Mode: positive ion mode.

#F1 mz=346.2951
81.0700	6	C6H9+
97.1011	9	C7H13+
100.1309	8
109.1011	6	C8H13+
121.1011	9	C9H13+
123.1167	8	C9H15+
135.1167	11	C10H15+
211.9453	6
216.0627	6
219.2107	17	C16H27+
237.2210	14	C16H29O+
269.2482	9	C17H33O2+ loss of C2H7NO2
271.2596	6
315.2531	100	C18H35O4+ loss of CH5N
Annotation: Ion formula C19H40NO4+; adduct and structure open. Class: Fatty Acyls. Confidence 0.99. RT = 25.7 min

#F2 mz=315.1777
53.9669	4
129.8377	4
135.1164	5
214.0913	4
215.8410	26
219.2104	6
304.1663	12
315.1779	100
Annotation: Unknown. RT = 25.9 min

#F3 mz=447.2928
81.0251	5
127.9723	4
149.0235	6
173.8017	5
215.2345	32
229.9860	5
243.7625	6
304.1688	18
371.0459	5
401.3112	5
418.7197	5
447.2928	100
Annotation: Unknown. RT = 26.1 min

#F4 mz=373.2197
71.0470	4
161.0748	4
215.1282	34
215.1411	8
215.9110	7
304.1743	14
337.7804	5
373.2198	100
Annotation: Not annotated. RT = 26.1 min

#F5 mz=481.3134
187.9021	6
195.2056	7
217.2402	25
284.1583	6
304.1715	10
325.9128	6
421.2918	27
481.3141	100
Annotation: Not annotated. RT = 26.2 min

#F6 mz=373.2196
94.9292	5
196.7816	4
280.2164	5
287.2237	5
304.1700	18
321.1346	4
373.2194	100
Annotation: Unknown. RT = 26.4 min

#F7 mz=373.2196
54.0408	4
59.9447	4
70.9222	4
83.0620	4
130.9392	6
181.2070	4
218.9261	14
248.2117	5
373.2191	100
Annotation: Unassigned. RT = 26.8 min

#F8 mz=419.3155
57.0702	11	C4H9+
71.0856	31	C5H11+
85.1012	20	C6H13+
149.0235	100	C8H5O3+
167.0336	7	C8H7O4+
181.1715	5
224.8409	6
Annotation: The ion is best explained as C26H43O4+. RT = 27.0 min

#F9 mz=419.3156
57.0702	17	C4H9+
71.0857	39	C5H11+
75.9760	5
85.1012	24	C6H13+
89.1246	5
90.9569	5
149.0235	100	C8H5O3+
167.0337	6	C8H7O4+
217.1424	5
304.1663	8
311.9730	5
Annotation: Formula C26H42O4 ([M+H]+), rings plus double bonds: 6. No structure assigned. RT = 27.4 min

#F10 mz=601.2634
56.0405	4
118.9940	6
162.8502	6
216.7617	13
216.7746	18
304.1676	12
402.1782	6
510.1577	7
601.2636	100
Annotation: Not annotated. RT = 27.4 min

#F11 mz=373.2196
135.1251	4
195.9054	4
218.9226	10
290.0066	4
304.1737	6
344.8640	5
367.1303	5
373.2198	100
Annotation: No annotation. RT = 27.5 min

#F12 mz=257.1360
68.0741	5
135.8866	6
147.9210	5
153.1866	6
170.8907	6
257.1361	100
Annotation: Unassigned. RT = 27.5 min

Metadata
Listed for the study as a whole: Synechococcus, environmental samples
Mass spectrometer: Q Exactive HF
Preparation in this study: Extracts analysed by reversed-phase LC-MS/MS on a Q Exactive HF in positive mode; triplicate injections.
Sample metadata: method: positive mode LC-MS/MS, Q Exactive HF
Study: DOM Interlab-LCMS 2021 - Lab24
Keywords: InterLab Study, DOM
